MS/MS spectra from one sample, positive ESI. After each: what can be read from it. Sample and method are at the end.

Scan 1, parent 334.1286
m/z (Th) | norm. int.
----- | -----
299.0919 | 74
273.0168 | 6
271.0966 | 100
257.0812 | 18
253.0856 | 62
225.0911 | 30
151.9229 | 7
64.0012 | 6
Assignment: Composition C17H20NO6+; not identified further. (p = 1.00). Retention 191 s.
Peak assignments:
  225.0911: C15H13O2+
  253.0856: C16H13O3+ (CH7NO3 lost)
  257.0812: C15H13O4+ (C2H7NO2 lost)
  271.0966: C16H15O4+ (CH5NO2 lost)
  299.0919: C17H15O5+ (H2O + NH3 lost)

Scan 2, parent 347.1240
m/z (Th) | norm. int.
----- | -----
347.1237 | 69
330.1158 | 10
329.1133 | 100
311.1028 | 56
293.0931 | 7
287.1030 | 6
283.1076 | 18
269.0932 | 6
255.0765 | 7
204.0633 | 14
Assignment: C17H19N2O6+; most likely C17H18N2O6 as [M+H]+. No structure assigned. (p = 0.90). Retention 186 s.
Chance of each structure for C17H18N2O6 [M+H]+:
  O=Cc1cc(CCC(=O)O)c(Cc2[nH]c(C=O)cc2CCC(=O)O)[nH]1 21%
  something else 79%
Peak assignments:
  255.0765: C14H11N2O3+ (C3H8O3 lost)
  283.1076: C16H15N2O3+ (CH2O2 + H2O lost)
  287.1030: C15H15N2O4+ (C2H4O2 lost)
  293.0931: C17H13N2O3+ (3 H2O lost)
  311.1028: C17H15N2O4+ (2 H2O lost)
  329.1133: C17H17N2O5+ (H2O lost)
  347.1237: C17H19N2O6+ (precursor)

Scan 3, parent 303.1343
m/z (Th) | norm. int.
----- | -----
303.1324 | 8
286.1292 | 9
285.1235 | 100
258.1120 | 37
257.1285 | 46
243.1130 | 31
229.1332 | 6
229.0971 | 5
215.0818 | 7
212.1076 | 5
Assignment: C16H19N2O4+; most likely C16H18N2O4 as [M+H]+. No structure assigned. (p = 0.95). Retention 192 s.
Chance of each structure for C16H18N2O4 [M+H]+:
  C=CC1=C(C)C(=CC2=C(C)C(CCC(=O)O)C(=O)N2)NC1=O 38%
  C=CC1=C(C)C(=O)NC1=CC1=C(C)C(CCC(=O)O)C(=O)N1 35%
  something else 27%
Peak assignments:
  212.1076: C14H14NO+ (C2H5NO3 lost)
  215.0818: C12H11N2O2+ (C4H8O2 lost)
  229.0971: C13H13N2O2+ (C3H6O2 lost)
  229.1332: C14H17N2O+ (C2H2O3 lost)
  243.1130: C14H15N2O2+ (C2H4O2 lost)
  257.1285: C15H17N2O2+ (CH2O2 lost)
  258.1120: C15H16NO3+ (CH3NO lost)
  285.1235: C16H17N2O3+ (H2O lost)
  303.1324: C16H19N2O4+ (precursor)

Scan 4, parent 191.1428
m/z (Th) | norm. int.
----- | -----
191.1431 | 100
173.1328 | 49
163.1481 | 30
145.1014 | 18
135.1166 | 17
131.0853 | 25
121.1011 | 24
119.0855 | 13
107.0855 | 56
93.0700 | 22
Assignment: Composition C13H19O+; not identified further. (p = 1.00). Retention 172 s.
Peak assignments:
  93.0700: C7H9+ (C6H10O lost)
  107.0855: C8H11+ (C5H8O lost)
  119.0855: C9H11+ (C4H8O lost)
  121.1011: C9H13+ (C4H6O lost)
  131.0853: C10H11+ (C3H8O lost)
  135.1166: C10H15+ (C3H4O lost)
  145.1014: C11H13+ (C2H6O lost)
  163.1481: C12H19+ (CO lost)
  173.1328: C13H17+ (H2O lost)
  191.1431: C13H19O+ (precursor)

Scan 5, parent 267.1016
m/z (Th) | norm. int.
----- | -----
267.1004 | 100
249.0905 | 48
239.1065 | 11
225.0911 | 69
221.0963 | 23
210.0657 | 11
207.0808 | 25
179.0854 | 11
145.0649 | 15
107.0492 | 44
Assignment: Composition C17H15O3+; not identified further. (p = 1.00). Retention 179 s.
Peak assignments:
  107.0492: C7H7O+
  145.0649: C10H9O+
  179.0854: C14H11+ (C3H4O3 lost)
  207.0808: C15H11O+ (C2H4O2 lost)
  221.0963: C16H13O+ (CH2O2 lost)
  225.0911: C15H13O2+ (C2H2O lost)
  239.1065: C16H15O2+ (CO lost)
  249.0905: C17H13O2+ (H2O lost)
  267.1004: C17H15O3+ (precursor)

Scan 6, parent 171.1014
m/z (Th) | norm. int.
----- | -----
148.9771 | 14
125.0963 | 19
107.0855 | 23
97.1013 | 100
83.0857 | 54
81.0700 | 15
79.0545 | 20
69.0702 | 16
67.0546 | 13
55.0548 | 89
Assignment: Composition C9H15O3+; not identified further. Likely class: Lactones. (p = 1.00). Retention 191 s.
Peak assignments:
  55.0548: C4H7+
  67.0546: C5H7+
  69.0702: C5H9+
  79.0545: C6H7+ (C3H8O3 lost)
  81.0700: C6H9+ (C3H6O3 lost)
  83.0857: C6H11+ (C3H4O3 lost)
  97.1013: C7H13+ (C2H2O3 lost)
  107.0855: C8H11+ (CH2O2 + H2O lost)
  125.0963: C8H13O+ (CH2O2 lost)

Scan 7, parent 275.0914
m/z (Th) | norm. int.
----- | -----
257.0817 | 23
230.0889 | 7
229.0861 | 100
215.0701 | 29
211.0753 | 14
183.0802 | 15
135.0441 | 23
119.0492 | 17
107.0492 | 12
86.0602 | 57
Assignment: C15H15O5+; most likely C15H14O5 as [M+H]+. No structure assigned. Likely class: Stilbenes. (p = 0.97). Retention 177 s.
Peak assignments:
  107.0492: C7H7O+
  119.0492: C8H7O+
  135.0441: C8H7O2+
  183.0802: C13H11O+ (C2H4O4 lost)
  211.0753: C14H11O2+ (CH2O2 + H2O lost)
  215.0701: C13H11O3+ (C2H4O2 lost)
  229.0861: C14H13O3+ (CH2O2 lost)
  257.0817: C15H13O4+ (H2O lost)

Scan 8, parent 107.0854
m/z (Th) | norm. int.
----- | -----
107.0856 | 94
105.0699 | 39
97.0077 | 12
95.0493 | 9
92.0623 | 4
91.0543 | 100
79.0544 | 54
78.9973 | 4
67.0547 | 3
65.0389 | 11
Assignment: Composition C8H11+; not identified further. (p = 1.00). Retention 172 s.
Peak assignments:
  65.0389: C5H5+ (C3H6 lost)
  79.0544: C6H7+ (C2H4 lost)
  91.0543: C7H7+ (CH4 lost)
  107.0856: C8H11+ (precursor)

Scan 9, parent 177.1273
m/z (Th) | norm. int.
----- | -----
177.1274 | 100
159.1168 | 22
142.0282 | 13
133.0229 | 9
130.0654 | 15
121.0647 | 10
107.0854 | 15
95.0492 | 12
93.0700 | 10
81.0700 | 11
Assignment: Composition C12H17O+; not identified further. (p = 0.99). Retention 188 s.
Peak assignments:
  81.0700: C6H9+ (C6H8O lost)
  93.0700: C7H9+ (C5H8O lost)
  95.0492: C6H7O+ (C6H10 lost)
  107.0854: C8H11+ (C4H6O lost)
  121.0647: C8H9O+ (C4H8 lost)
  159.1168: C12H15+ (H2O lost)
  177.1274: C12H17O+ (precursor)

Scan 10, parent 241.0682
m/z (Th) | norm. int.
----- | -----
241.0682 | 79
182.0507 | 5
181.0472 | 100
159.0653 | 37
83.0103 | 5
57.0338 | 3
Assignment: C9H14O6, seen as [M+Na]+; assigned to triacetin, CC(=O)OCC(COC(C)=O)OC(C)=O. Likely class: Glycerolipids. (p = 0.90). Retention 174 s.
Chance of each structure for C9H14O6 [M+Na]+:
  triacetin, CC(=O)OCC(COC(C)=O)OC(C)=O 90%
  something else 10%
Peak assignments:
  83.0103: C2H4NaO2+
  159.0653: C7H11O4+ (C2H3NaO2 lost)
  181.0472: C7H10NaO4+ (C2H4O2 lost)
  241.0682: C9H14NaO6+ (precursor)

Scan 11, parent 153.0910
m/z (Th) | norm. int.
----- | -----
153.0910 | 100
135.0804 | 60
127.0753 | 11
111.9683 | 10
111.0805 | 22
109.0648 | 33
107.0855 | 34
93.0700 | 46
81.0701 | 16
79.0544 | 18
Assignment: Composition C9H13O2+; not identified further. (p = 1.00). Retention 188 s.
Peak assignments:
  79.0544: C6H7+ (C3H6O2 lost)
  81.0701: C6H9+ (C3H4O2 lost)
  93.0700: C7H9+ (C2H4O2 lost)
  107.0855: C8H11+ (CH2O2 lost)
  109.0648: C7H9O+ (C2H4O lost)
  111.0805: C7H11O+ (C2H2O lost)
  127.0753: C7H11O2+ (C2H2 lost)
  135.0804: C9H11O+ (H2O lost)
  153.0910: C9H13O2+ (precursor)

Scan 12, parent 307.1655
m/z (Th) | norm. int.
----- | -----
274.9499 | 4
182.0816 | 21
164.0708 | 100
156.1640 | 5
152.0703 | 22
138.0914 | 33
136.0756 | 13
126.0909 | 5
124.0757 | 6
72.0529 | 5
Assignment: Composition C16H23N2O4+; not identified further. (p = 0.99). Retention 179 s.
Peak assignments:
  124.0757: C7H10NO+
  126.0909: C7H12NO+
  136.0756: C8H10NO+
  138.0914: C8H12NO+
  152.0703: C8H10NO2+
  164.0708: C9H10NO2+
  182.0816: C9H12NO3+

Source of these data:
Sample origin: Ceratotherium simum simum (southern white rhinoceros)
MS platform: Q Exactive
Sex: female
Method: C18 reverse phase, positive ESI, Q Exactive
Latitude and longitude as deposited: 32.88 N, 117.23 W
Material: feces
Extract: methanol-water (1:1)
Setting: zoo
Health: healthy
Title: SD Zoo - Rhino fecal samples 2019
Tags: Rhino, fecal
Accession: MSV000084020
